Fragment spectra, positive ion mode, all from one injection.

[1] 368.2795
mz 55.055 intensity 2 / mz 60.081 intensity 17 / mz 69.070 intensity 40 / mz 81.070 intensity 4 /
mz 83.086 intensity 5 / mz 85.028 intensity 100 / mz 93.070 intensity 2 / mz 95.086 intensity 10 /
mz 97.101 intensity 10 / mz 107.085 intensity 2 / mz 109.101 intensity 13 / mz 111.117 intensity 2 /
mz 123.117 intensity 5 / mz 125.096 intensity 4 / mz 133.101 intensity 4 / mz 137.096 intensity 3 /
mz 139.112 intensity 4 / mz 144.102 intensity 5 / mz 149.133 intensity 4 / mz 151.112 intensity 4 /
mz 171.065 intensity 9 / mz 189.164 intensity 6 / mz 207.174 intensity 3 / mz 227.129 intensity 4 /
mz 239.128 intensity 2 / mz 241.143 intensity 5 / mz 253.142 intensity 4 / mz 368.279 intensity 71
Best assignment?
CAR 14:2, C21H37NO4, [M+H]+; acylcarnitine by its class-specific fragments. Eluted at 301 s.
Peaks:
  m/z 60.081 C3H10N+
  m/z 69.070 C5H9+
  m/z 81.070 C6H9+
  m/z 83.086 C6H11+
  m/z 85.028 C4H5O2+
  m/z 95.086 C7H11+
  m/z 97.101 C7H13+
  m/z 109.101 C8H13+
  m/z 123.117 C9H15+
  m/z 125.096 C8H13O+
  m/z 133.101 C10H13+
  m/z 139.112 C9H15O+
  m/z 144.102 C7H14NO2+
  m/z 149.133 C11H17+
  m/z 171.065 C8H11O4+ (loss of C13H27N)
  m/z 189.164 C14H21+ (loss of C7H17NO4)
  m/z 241.143 C13H21O4+ (loss of C8H17N)
  m/z 368.279 precursor

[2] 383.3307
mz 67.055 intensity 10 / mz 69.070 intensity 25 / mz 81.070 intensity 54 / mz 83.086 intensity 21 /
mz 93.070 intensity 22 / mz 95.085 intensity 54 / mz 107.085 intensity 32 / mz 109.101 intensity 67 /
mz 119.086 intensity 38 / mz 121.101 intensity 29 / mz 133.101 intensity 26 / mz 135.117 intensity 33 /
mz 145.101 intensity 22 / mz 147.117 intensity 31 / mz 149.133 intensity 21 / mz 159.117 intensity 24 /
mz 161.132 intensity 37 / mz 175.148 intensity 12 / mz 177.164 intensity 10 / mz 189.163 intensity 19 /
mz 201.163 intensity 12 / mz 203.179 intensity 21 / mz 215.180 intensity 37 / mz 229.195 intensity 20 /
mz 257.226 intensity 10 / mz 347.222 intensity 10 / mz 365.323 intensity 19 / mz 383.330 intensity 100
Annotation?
The ion is C27H43O+. Eluted at 303 s.
Peaks:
  m/z 67.055 C5H7+
  m/z 69.070 C5H9+
  m/z 81.070 C6H9+
  m/z 83.086 C6H11+
  m/z 93.070 C7H9+
  m/z 95.085 C7H11+
  m/z 107.085 C8H11+
  m/z 109.101 C8H13+
  m/z 119.086 C9H11+
  m/z 121.101 C9H13+
  m/z 133.101 C10H13+
  m/z 135.117 C10H15+
  m/z 145.101 C11H13+
  m/z 147.117 C11H15+
  m/z 149.133 C11H17+
  m/z 159.117 C12H15+
  m/z 161.132 C12H17+
  m/z 175.148 C13H19+
  m/z 177.164 C13H21+
  m/z 189.163 C14H21+ (loss of C13H22O)
  m/z 203.179 C15H23+ (loss of C12H20O)
  m/z 215.180 C16H23+ (loss of C11H20O)
  m/z 229.195 C17H25+ (loss of C10H18O)
  m/z 257.226 C19H29+ (loss of C8H14O)
  m/z 383.330 precursor

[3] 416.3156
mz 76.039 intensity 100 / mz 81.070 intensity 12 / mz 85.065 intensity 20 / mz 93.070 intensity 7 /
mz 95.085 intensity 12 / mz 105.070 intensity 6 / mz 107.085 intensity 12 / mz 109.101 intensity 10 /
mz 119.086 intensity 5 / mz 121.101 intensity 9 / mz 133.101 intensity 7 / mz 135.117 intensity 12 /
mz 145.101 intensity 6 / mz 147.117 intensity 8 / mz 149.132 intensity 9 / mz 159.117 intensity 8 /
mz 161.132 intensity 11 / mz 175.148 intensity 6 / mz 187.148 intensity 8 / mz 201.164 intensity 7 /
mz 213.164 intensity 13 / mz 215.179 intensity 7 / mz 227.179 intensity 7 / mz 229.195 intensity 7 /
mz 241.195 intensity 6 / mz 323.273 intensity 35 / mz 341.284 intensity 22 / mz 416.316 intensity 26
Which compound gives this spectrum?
The ion is C26H42NO3+. Eluted at 303 s.
Peaks:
  m/z 76.039 C2H6NO2+
  m/z 81.070 C6H9+
  m/z 85.065 C5H9O+
  m/z 93.070 C7H9+
  m/z 95.085 C7H11+
  m/z 105.070 C8H9+
  m/z 107.085 C8H11+
  m/z 109.101 C8H13+
  m/z 119.086 C9H11+
  m/z 121.101 C9H13+
  m/z 133.101 C10H13+
  m/z 135.117 C10H15+
  m/z 145.101 C11H13+
  m/z 147.117 C11H15+
  m/z 149.132 C11H17+
  m/z 159.117 C12H15+
  m/z 161.132 C12H17+
  m/z 175.148 C13H19+
  m/z 187.148 C14H19+
  m/z 201.164 C15H21+
  m/z 213.164 C16H21+
  m/z 215.179 C16H23+
  m/z 227.179 C17H23+ (loss of C9H19NO3)
  m/z 229.195 C17H25+ (loss of C9H17NO3)
  m/z 241.195 C18H25+ (loss of C8H17NO3)
  m/z 323.273 C24H35+ (loss of C2H7NO3)
  m/z 341.284 C24H37O+ (loss of C2H5NO2)
  m/z 416.316 precursor

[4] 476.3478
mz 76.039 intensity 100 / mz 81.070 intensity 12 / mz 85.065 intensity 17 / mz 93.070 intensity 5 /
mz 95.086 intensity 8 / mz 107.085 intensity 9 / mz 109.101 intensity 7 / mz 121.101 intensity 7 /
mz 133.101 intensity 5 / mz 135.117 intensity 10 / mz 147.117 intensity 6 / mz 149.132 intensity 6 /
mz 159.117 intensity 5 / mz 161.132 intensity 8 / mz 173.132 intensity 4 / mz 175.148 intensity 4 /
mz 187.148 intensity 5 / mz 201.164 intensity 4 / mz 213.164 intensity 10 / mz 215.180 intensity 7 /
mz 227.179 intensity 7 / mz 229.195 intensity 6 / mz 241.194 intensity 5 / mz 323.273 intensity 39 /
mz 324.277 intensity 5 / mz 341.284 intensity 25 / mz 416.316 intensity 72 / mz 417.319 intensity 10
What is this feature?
Likely formula C27H45N3O4 ([M+H]+, ion C27H46N3O4+). Likely class: Steroids and steroid derivatives. Eluted at 303 s.
Chance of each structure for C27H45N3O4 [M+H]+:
  CC(CCC(=O)NCC(=O)O)C1CCC2C3CCC4CC(NC(N)=O)CCC4(C)C3CCC12C (in silico): 15%
  not listed: 85%
Peaks:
  m/z 76.039 C2H6NO2+
  m/z 81.070 C6H9+
  m/z 85.065 C5H9O+
  m/z 93.070 C7H9+
  m/z 95.086 C7H11+
  m/z 107.085 C8H11+
  m/z 109.101 C8H13+
  m/z 121.101 C9H13+
  m/z 133.101 C10H13+
  m/z 135.117 C10H15+
  m/z 147.117 C11H15+
  m/z 149.132 C11H17+
  m/z 159.117 C12H15+
  m/z 161.132 C12H17+
  m/z 173.132 C13H17+
  m/z 175.148 C13H19+
  m/z 187.148 C14H19+
  m/z 201.164 C15H21+
  m/z 213.164 C16H21+
  m/z 215.180 C16H23+
  m/z 227.179 C17H23+
  m/z 229.195 C17H25+
  m/z 241.194 C18H25+
  m/z 323.273 C24H35+ (loss of C3H11N3O4)
  m/z 341.284 C24H37O+ (loss of C3H9N3O3)
  m/z 416.316 C26H42NO3+ (loss of CH4N2O)

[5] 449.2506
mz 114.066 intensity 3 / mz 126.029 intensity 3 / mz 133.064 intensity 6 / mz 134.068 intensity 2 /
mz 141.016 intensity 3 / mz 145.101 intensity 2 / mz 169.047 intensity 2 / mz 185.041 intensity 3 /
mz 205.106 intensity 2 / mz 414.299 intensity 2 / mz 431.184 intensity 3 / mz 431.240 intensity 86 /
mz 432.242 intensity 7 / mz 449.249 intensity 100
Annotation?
Likely formula C23H38O7 ([M+Na]+, ion C23H38NaO7+). Eluted at 305 s.
Chance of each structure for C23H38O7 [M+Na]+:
  CCCCCC(O)C=CC1C2CC(OO2)C1CC=CCCCC(=O)OCC(O)CO: 10%
  2-glyceryl-prostaglandin H2, CCCCCC(O)C=CC1C2CC(OO2)C1CC=CCCCC(=O)OC(CO)CO: 7%
  Prostaglandin E2-1-glyceryl ester, CCCCCC(O)C=CC1C(O)CC(=O)C1CC=CCCCC(=O)OCC(O)CO: 5%
  not listed: 78%
Peaks:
  m/z 133.064 C9H9O+
  m/z 431.240 C23H36NaO6+ (loss of H2O)
  m/z 449.249 precursor

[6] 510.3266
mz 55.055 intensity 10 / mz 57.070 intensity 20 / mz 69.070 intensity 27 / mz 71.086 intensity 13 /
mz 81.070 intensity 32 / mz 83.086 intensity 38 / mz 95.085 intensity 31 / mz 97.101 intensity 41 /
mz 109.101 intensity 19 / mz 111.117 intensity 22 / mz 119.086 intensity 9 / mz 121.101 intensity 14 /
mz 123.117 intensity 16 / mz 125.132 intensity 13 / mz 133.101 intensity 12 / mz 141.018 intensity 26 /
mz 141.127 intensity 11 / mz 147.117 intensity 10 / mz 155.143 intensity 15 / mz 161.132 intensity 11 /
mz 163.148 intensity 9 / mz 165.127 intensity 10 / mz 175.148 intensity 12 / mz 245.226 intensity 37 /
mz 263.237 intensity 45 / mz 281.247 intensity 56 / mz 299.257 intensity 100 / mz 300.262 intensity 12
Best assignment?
Likely formula C24H44O10 ([M+NH4]+, ion C24H48NO10+). Eluted at 305 s.
Peaks:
  m/z 55.055 C4H7+
  m/z 57.070 C4H9+
  m/z 69.070 C5H9+
  m/z 71.086 C5H11+
  m/z 81.070 C6H9+
  m/z 83.086 C6H11+
  m/z 95.085 C7H11+
  m/z 97.101 C7H13+
  m/z 109.101 C8H13+
  m/z 111.117 C8H15+
  m/z 119.086 C9H11+
  m/z 121.101 C9H13+
  m/z 123.117 C9H15+
  m/z 125.132 C9H17+
  m/z 133.101 C10H13+
  m/z 141.018 C6H5O4+
  m/z 141.127 C9H17O+
  m/z 147.117 C11H15+
  m/z 155.143 C10H19O+
  m/z 161.132 C12H17+
  m/z 163.148 C12H19+
  m/z 165.127 C11H17O+
  m/z 175.148 C13H19+
  m/z 245.226 C18H29+
  m/z 263.237 C18H31O+
  m/z 281.247 C18H33O2+
  m/z 299.257 C18H35O3+

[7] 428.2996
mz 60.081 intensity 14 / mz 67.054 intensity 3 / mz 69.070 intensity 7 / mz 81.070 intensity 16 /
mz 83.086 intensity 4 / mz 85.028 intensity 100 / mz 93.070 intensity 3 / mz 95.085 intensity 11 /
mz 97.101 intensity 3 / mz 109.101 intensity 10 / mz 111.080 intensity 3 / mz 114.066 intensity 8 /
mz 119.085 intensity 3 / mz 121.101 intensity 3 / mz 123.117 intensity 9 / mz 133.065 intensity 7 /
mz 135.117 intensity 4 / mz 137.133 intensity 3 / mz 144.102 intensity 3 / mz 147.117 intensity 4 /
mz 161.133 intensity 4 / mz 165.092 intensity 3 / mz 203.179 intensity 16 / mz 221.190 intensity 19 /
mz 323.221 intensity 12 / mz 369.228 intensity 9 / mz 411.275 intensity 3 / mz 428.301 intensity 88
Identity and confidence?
Fragments are those of a acylcarnitine. Mass fits CAR 16:2;O2, C23H41NO6, as [M+H]+. Eluted at 305 s.
Peaks:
  m/z 60.081 C3H10N+
  m/z 69.070 C5H9+
  m/z 81.070 C6H9+
  m/z 83.086 C6H11+
  m/z 85.028 C4H5O2+
  m/z 95.085 C7H11+
  m/z 109.101 C8H13+
  m/z 123.117 C9H15+
  m/z 133.065 C9H9O+
  m/z 147.117 C11H15+
  m/z 161.133 C12H17+
  m/z 203.179 C15H23+
  m/z 221.190 C15H25O+
  m/z 323.221 C19H31O4+ (loss of C4H11NO2)
  m/z 369.228 C20H33O6+ (loss of C3H9N)
  m/z 428.301 precursor

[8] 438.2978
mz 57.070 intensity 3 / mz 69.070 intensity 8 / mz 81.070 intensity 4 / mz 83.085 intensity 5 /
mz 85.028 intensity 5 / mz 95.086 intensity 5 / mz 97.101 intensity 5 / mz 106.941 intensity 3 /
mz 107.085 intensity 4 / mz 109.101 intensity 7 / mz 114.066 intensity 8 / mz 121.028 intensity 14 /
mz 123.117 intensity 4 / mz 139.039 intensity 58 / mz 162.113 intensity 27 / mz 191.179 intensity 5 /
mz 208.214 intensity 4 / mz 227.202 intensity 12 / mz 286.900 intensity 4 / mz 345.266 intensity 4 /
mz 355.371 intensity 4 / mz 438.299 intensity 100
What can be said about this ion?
The ion is C26H41NNaO3+. Another ion of the same compound would help confirm this. Eluted at 305 s.
Peaks:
  m/z 57.070 C4H9+
  m/z 69.070 C5H9+
  m/z 81.070 C6H9+
  m/z 83.085 C6H11+
  m/z 85.028 C4H5O2+
  m/z 95.086 C7H11+
  m/z 97.101 C7H13+
  m/z 107.085 C8H11+
  m/z 109.101 C8H13+
  m/z 121.028 C7H5O2+
  m/z 123.117 C9H15+
  m/z 139.039 C7H7O3+
  m/z 162.113 C7H16NO3+
  m/z 191.179 C14H23+
  m/z 438.299 precursor

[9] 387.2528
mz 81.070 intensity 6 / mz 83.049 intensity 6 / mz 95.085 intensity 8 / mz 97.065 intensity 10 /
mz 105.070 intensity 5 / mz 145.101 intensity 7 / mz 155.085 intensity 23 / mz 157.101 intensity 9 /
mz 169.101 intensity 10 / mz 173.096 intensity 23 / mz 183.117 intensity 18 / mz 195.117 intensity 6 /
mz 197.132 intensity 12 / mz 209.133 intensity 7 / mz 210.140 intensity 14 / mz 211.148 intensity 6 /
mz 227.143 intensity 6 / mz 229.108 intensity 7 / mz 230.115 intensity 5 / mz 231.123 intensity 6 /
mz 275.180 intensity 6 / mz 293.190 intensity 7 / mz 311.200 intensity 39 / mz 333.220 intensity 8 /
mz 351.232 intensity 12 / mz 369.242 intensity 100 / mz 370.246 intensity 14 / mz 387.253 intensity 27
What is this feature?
The ion is C24H35O4+. Eluted at 306 s.
Peaks:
  m/z 81.070 C6H9+
  m/z 83.049 C5H7O+
  m/z 95.085 C7H11+
  m/z 97.065 C6H9O+
  m/z 105.070 C8H9+
  m/z 145.101 C11H13+
  m/z 155.085 C12H11+
  m/z 157.101 C12H13+
  m/z 169.101 C13H13+
  m/z 173.096 C12H13O+
  m/z 183.117 C14H15+
  m/z 195.117 C15H15+ (loss of C9H20O4)
  m/z 197.132 C15H17+ (loss of C9H18O4)
  m/z 209.133 C16H17+ (loss of C8H18O4)
  m/z 210.140 C16H18+•
  m/z 211.148 C16H19+ (loss of C8H16O4)
  m/z 227.143 C16H19O+ (loss of C8H16O3)
  m/z 275.180 C21H23+ (loss of C3H12O4)
  m/z 293.190 C21H25O+ (loss of C3H10O3)
  m/z 311.200 C21H27O2+ (loss of C3H8O2)
  m/z 333.220 C24H29O+ (loss of 3 H2O)
  m/z 351.232 C24H31O2+ (loss of 2 H2O)
  m/z 369.242 C24H33O3+ (loss of H2O)
  m/z 387.253 precursor

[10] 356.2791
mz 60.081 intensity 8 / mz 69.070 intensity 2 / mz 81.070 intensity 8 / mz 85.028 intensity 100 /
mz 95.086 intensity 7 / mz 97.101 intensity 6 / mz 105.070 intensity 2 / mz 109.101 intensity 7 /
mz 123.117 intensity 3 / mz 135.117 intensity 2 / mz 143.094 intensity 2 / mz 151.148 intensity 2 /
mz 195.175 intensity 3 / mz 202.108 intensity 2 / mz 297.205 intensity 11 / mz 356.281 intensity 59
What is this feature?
Level 3: CAR 13:1 | C20H37NO4 | [M+H]+. Eluted at 306 s.
Peaks:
  m/z 60.081 C3H10N+
  m/z 81.070 C6H9+
  m/z 85.028 C4H5O2+
  m/z 95.086 C7H11+
  m/z 97.101 C7H13+
  m/z 109.101 C8H13+
  m/z 297.205 C17H29O4+ (loss of C3H9N)
  m/z 356.281 precursor

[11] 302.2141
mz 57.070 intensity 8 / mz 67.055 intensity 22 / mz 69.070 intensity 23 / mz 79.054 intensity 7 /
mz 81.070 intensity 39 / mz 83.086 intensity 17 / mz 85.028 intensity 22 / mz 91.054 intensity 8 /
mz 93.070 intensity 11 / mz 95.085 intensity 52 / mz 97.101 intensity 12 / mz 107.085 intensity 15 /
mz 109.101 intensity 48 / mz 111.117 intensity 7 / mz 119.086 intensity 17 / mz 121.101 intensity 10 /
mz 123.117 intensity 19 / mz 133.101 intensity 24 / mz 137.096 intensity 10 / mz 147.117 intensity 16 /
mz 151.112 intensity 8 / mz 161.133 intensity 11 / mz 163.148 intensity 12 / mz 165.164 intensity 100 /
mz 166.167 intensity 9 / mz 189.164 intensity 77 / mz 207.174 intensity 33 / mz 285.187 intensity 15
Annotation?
Best ion formula, uncertain: C16H32NO2S+. Eluted at 307 s.
Peaks:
  m/z 57.070 C4H9+
  m/z 67.055 C5H7+
  m/z 69.070 C5H9+
  m/z 79.054 C6H7+
  m/z 81.070 C6H9+
  m/z 83.086 C6H11+
  m/z 85.028 C4H5O2+
  m/z 91.054 C7H7+
  m/z 93.070 C7H9+
  m/z 95.085 C7H11+
  m/z 97.101 C7H13+
  m/z 107.085 C8H11+ (loss of C8H21NO2S)
  m/z 109.101 C8H13+ (loss of C8H19NO2S)
  m/z 111.117 C8H15+ (loss of C8H17NO2S)
  m/z 119.086 C9H11+ (loss of C7H21NO2S)
  m/z 121.101 C9H13+ (loss of C7H19NO2S)
  m/z 123.117 C9H15+ (loss of C7H17NO2S)
  m/z 133.101 C10H13+ (loss of C6H19NO2S)
  m/z 137.096 C9H13O+ (loss of C7H19NOS)
  m/z 147.117 C11H15+ (loss of C5H17NO2S)
  m/z 151.112 C10H15O+ (loss of C6H17NOS)
  m/z 161.133 C12H17+ (loss of C4H15NO2S)
  m/z 163.148 C12H19+ (loss of C4H13NO2S)
  m/z 165.164 C12H21+ (loss of C4H11NO2S)
  m/z 189.164 C14H21+ (loss of C2H11NO2S)
  m/z 207.174 C14H23O+ (loss of C2H9NOS)
  m/z 285.187 C16H29O2S+ (loss of NH3)

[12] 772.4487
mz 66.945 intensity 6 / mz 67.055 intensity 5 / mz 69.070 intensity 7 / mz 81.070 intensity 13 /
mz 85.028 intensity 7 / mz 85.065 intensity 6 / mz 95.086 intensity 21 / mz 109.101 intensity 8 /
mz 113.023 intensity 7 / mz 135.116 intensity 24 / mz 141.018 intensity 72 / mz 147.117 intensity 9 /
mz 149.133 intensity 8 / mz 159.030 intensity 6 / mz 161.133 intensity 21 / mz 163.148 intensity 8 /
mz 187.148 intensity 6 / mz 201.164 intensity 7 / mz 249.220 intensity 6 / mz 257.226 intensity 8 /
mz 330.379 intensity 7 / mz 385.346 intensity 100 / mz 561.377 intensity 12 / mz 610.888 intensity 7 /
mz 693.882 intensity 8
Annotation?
Likely formula C39H62O14 ([M+NH4]+, ion C39H66NO14+). Likely class: Steroids and steroid derivatives. Eluted at 308 s.
Peaks:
  m/z 67.055 C5H7+
  m/z 69.070 C5H9+
  m/z 81.070 C6H9+
  m/z 85.028 C4H5O2+
  m/z 85.065 C5H9O+
  m/z 95.086 C7H11+
  m/z 109.101 C8H13+
  m/z 113.023 C5H5O3+
  m/z 135.116 C10H15+
  m/z 141.018 C6H5O4+
  m/z 147.117 C11H15+
  m/z 149.133 C11H17+
  m/z 161.133 C12H17+
  m/z 163.148 C12H19+
  m/z 187.148 C14H19+
  m/z 201.164 C15H21+
  m/z 257.226 C19H29+
  m/z 385.346 C27H45O+
  m/z 561.377 C33H53O7+

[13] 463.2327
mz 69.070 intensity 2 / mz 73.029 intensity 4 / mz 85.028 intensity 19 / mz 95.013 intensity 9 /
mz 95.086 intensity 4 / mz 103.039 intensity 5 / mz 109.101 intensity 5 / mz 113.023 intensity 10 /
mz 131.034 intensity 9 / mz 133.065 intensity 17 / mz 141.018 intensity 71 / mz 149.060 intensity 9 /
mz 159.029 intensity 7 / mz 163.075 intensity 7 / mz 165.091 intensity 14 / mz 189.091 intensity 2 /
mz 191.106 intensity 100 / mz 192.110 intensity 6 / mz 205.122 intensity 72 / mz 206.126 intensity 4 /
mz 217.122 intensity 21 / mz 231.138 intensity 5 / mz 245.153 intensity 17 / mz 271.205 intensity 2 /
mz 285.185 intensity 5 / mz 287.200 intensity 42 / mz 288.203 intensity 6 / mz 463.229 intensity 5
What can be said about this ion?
The ion is C25H35O8+. Eluted at 309 s.
Peaks:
  m/z 73.029 C3H5O2+
  m/z 85.028 C4H5O2+
  m/z 95.013 C5H3O2+
  m/z 103.039 C4H7O3+
  m/z 109.101 C8H13+
  m/z 113.023 C5H5O3+
  m/z 131.034 C5H7O4+
  m/z 133.065 C9H9O+
  m/z 141.018 C6H5O4+
  m/z 149.060 C9H9O2+
  m/z 159.029 C6H7O5+
  m/z 163.075 C10H11O2+
  m/z 165.091 C10H13O2+
  m/z 191.106 C12H15O2+
  m/z 205.122 C13H17O2+
  m/z 217.122 C14H17O2+
  m/z 231.138 C15H19O2+
  m/z 245.153 C16H21O2+
  m/z 285.185 C19H25O2+ (loss of C6H10O6)
  m/z 287.200 C19H27O2+ (loss of C6H8O6)
  m/z 463.229 precursor

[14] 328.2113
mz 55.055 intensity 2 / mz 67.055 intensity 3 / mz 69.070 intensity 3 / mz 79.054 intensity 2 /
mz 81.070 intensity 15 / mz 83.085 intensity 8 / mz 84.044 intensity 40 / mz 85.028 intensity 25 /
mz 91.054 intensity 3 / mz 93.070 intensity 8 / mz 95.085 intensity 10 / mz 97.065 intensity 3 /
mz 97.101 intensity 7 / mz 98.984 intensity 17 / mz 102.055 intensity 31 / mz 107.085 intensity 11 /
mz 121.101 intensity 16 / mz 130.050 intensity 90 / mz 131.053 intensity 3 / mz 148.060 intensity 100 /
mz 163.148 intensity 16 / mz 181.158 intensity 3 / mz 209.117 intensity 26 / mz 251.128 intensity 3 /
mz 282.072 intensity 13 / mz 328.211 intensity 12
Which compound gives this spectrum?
The ion is C17H30NO5+. Likely class: Carboxylic acids and derivatives. Eluted at 310 s.
Peaks:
  m/z 81.070 C6H9+
  m/z 83.085 C6H11+
  m/z 84.044 C4H6NO+
  m/z 85.028 C4H5O2+
  m/z 93.070 C7H9+
  m/z 95.085 C7H11+
  m/z 97.101 C7H13+
  m/z 102.055 C4H8NO2+
  m/z 107.085 C8H11+
  m/z 121.101 C9H13+
  m/z 130.050 C5H8NO3+ (loss of C12H22O2)
  m/z 148.060 C5H10NO4+ (loss of C12H20O)
  m/z 163.148 C12H19+ (loss of C5H11NO5)
  m/z 209.117 C12H17O3+ (loss of C5H13NO2)
  m/z 328.211 precursor

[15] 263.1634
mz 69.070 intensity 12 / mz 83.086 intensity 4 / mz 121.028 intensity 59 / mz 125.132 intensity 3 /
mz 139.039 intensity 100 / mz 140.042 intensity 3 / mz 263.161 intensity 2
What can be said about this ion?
The ion is C16H23O3+. Eluted at 311 s.
Peaks:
  m/z 69.070 C5H9+ (loss of C11H14O3)
  m/z 121.028 C7H5O2+ (loss of C9H18O)
  m/z 139.039 C7H7O3+ (loss of C9H16)

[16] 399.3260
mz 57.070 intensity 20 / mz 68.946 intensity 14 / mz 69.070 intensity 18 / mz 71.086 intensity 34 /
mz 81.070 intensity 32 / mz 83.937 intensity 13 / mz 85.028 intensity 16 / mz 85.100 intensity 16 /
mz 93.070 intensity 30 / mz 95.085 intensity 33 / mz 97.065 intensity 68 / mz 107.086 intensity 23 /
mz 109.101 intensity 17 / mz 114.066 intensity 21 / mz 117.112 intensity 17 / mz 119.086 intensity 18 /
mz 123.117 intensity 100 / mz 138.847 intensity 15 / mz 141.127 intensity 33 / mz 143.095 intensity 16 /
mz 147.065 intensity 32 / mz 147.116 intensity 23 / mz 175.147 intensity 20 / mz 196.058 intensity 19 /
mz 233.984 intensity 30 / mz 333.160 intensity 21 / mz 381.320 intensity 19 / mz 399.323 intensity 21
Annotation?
The ion is C27H43O2+. Eluted at 311 s.
Chance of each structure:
  Calcitriol, C=C1C(=CC=C2CCCC3(C)C2CCC3C(C)CCCC(C)(C)O)CC(O)CC1O as [M+H-H2O]+: 25%
  CC(=CCCC(C)C)C1CCC2C3CC(=O)C4CC(=O)CCC4(C)C3CCC12C as [M+H]+: 6%
  Paricalcitol, CC(C=CC(C)C(C)(C)O)C1CCC2C(=CC=C3CC(O)CC(O)C3)CCCC21C as [M+H-H2O]+: 5%
  7alpha,12alpha-dihydroxycholest-4-en-3-one, CC(C)CCCC(C)C1CCC2C3C(O)CC4=CC(=O)CCC4(C)C3CC(O)C12C as [M+H-H2O]+: 4%
  7alpha,25-dihydroxy-4-cholesten-3-one, CC(CCCC(C)(C)O)C1CCC2C3C(O)CC4=CC(=O)CCC4(C)C3CCC12C as [M+H-H2O]+: 3%
  not listed: 57%
Peaks:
  m/z 57.070 C4H9+
  m/z 69.070 C5H9+
  m/z 71.086 C5H11+
  m/z 81.070 C6H9+
  m/z 85.028 C4H5O2+
  m/z 85.100 C6H13+
  m/z 93.070 C7H9+
  m/z 95.085 C7H11+
  m/z 97.065 C6H9O+
  m/z 107.086 C8H11+
  m/z 109.101 C8H13+
  m/z 119.086 C9H11+
  m/z 123.117 C9H15+
  m/z 141.127 C9H17O+
  m/z 147.116 C11H15+
  m/z 175.147 C13H19+
  m/z 399.323 precursor

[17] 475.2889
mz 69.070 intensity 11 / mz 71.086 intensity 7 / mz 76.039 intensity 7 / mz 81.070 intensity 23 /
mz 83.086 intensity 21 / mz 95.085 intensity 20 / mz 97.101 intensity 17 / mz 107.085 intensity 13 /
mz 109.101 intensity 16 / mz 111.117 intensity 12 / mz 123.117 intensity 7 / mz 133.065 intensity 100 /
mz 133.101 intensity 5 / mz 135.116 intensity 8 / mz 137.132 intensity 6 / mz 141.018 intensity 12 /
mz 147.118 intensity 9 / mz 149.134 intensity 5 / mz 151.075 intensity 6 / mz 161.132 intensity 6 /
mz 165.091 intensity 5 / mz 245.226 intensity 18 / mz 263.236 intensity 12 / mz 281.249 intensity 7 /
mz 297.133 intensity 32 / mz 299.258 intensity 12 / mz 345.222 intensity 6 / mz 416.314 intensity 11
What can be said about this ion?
The ion is C24H43O9+. Another ion of the same compound would help confirm this. Eluted at 313 s.
Peaks:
  m/z 69.070 C5H9+
  m/z 71.086 C5H11+
  m/z 81.070 C6H9+
  m/z 83.086 C6H11+
  m/z 95.085 C7H11+
  m/z 97.101 C7H13+
  m/z 107.085 C8H11+
  m/z 109.101 C8H13+
  m/z 111.117 C8H15+
  m/z 123.117 C9H15+
  m/z 133.065 C9H9O+
  m/z 133.101 C10H13+
  m/z 135.116 C10H15+
  m/z 137.132 C10H17+
  m/z 141.018 C6H5O4+
  m/z 147.118 C11H15+
  m/z 151.075 C9H11O2+
  m/z 161.132 C12H17+
  m/z 165.091 C10H13O2+
  m/z 245.226 C18H29+
  m/z 263.236 C18H31O+
  m/z 281.249 C18H33O2+ (loss of C6H10O7)
  m/z 299.258 C18H35O3+ (loss of C6H8O6)

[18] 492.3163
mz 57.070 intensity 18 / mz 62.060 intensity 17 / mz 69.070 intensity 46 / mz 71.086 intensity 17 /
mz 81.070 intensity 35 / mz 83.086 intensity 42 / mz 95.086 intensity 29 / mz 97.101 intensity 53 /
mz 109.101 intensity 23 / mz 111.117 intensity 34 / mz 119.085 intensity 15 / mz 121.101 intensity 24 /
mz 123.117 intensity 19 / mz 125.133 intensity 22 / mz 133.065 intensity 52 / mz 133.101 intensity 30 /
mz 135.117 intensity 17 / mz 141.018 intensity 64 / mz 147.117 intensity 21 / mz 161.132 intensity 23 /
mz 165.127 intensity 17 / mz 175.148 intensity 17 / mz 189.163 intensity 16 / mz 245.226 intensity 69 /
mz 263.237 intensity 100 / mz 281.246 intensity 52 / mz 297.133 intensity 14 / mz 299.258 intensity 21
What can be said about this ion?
Likely formula C24H42O9 ([M+NH4]+, ion C24H46NO9+). Eluted at 313 s.
Chance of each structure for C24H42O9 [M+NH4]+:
  CCCCCCC(CC=CCCCCCCCC(=O)O)OC1OC(C(=O)O)C(O)C(O)C1O (in silico): 8%
  CCCCCCCCC=CC(CCCCCCC(=O)O)OC1OC(C(=O)O)C(O)C(O)C1O (in silico): 3%
  not listed: 89%
Peaks:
  m/z 57.070 C4H9+
  m/z 69.070 C5H9+
  m/z 71.086 C5H11+
  m/z 81.070 C6H9+
  m/z 83.086 C6H11+
  m/z 95.086 C7H11+
  m/z 97.101 C7H13+
  m/z 109.101 C8H13+
  m/z 111.117 C8H15+
  m/z 119.085 C9H11+
  m/z 121.101 C9H13+
  m/z 123.117 C9H15+
  m/z 125.133 C9H17+
  m/z 133.065 C9H9O+
  m/z 133.101 C10H13+
  m/z 135.117 C10H15+
  m/z 141.018 C6H5O4+
  m/z 147.117 C11H15+
  m/z 161.132 C12H17+
  m/z 165.127 C11H17O+
  m/z 175.148 C13H19+
  m/z 189.163 C14H21+
  m/z 245.226 C18H29+
  m/z 263.237 C18H31O+
  m/z 299.258 C18H35O3+ (loss of C6H11NO6)

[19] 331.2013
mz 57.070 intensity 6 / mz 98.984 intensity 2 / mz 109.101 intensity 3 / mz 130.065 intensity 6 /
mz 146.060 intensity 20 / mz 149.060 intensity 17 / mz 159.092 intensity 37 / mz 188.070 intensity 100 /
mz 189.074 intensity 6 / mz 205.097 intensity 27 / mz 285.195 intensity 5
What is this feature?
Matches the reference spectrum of Trp-C8:0. Formula C19H26N2O3, ion [M+H]+, structure CCCCCCCC(=O)NC(Cc1c[nH]c2ccccc12)C(=O)O. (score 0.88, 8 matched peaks). Eluted at 314 s.
Peaks:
  m/z 109.101 C8H13+
  m/z 130.065 C9H8N+ indolylmethyl (quinolinium)
  m/z 146.060 C9H8NO+ (loss of C10H19NO2)
  m/z 159.092 C10H11N2+ tryptophan immonium
  m/z 188.070 C11H10NO2+ (loss of C8H17NO)
  m/z 205.097 C11H13N2O2+ (loss of C8H14O)
  m/z 285.195 C18H25N2O+ (loss of CH2O2)

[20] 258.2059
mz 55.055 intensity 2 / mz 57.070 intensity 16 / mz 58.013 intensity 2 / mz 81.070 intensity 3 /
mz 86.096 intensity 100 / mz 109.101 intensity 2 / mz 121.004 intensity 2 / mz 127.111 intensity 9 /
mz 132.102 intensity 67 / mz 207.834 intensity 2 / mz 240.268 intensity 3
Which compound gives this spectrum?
Leu-C8:0, C14H27NO3, [M+H]+, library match (level 2). SMILES CCCCCCCC(=O)NC(CC(C)C)C(=O)O Stereochemistry is not determined. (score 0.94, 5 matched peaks). Eluted at 314 s.
Peaks:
  m/z 57.070 C4H9+
  m/z 86.096 C5H12N+ (loss of C9H16O3)
  m/z 109.101 C8H13+ (loss of C6H15NO3)
  m/z 127.111 C8H15O+ (loss of C6H13NO2)
  m/z 132.102 C6H14NO2+ (loss of C8H14O)

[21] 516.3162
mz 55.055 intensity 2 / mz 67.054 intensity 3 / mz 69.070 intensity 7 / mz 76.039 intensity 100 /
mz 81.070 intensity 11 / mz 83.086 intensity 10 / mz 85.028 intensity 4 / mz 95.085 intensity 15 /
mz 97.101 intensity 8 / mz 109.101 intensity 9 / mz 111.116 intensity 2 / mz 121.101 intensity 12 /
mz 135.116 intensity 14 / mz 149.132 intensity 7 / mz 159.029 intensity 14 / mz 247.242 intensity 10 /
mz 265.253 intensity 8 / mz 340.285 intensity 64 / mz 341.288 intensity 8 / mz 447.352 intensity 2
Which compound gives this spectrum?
The ion is C26H46NO9+. Eluted at 315 s.
Peaks:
  m/z 69.070 C5H9+
  m/z 76.039 C2H6NO2+
  m/z 81.070 C6H9+
  m/z 83.086 C6H11+
  m/z 85.028 C4H5O2+
  m/z 95.085 C7H11+
  m/z 97.101 C7H13+
  m/z 109.101 C8H13+
  m/z 121.101 C9H13+
  m/z 135.116 C10H15+
  m/z 149.132 C11H17+
  m/z 159.029 C6H7O5+
  m/z 247.242 C18H31+
  m/z 265.253 C18H33O+
  m/z 340.285 C20H38NO3+ (loss of C6H8O6)

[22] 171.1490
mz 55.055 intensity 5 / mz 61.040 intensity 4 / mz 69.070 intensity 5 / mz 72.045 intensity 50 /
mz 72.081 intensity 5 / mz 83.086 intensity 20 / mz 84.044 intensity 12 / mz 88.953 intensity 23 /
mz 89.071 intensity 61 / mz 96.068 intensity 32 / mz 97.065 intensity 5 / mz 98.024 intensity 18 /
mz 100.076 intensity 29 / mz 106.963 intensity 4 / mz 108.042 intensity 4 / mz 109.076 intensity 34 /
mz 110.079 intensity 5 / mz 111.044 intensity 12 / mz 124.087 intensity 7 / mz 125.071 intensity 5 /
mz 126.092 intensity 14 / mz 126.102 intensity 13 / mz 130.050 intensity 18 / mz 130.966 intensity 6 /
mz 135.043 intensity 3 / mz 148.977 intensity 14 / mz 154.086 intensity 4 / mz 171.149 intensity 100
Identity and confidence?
Likely formula C9H18N2O ([M+H]+, ion C9H19N2O+). Eluted at 317 s.
Peaks:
  m/z 55.055 C4H7+ (loss of C5H12N2O)
  m/z 69.070 C5H9+ (loss of C4H10N2O)
  m/z 72.045 C3H6NO+ (loss of C6H13N)
  m/z 72.081 C4H10N+ (loss of C5H9NO)
  m/z 83.086 C6H11+ (loss of C3H8N2O)
  m/z 84.044 C4H6NO+ (loss of C5H13N)
  m/z 89.071 C3H9N2O+ (loss of C6H10)
  m/z 97.065 C6H9O+ (loss of C3H10N2)
  m/z 100.076 C5H10NO+ (loss of C4H9N)
  m/z 109.076 C6H9N2+ (loss of C3H10O)
  m/z 126.092 C7H12NO+ (loss of C2H7N)
  m/z 171.149 precursor

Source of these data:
Organism: Homo sapiens
Acquired on: Q Exactive
Sample: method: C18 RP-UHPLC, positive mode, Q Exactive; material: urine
Project: IIN - Seed Urine Data
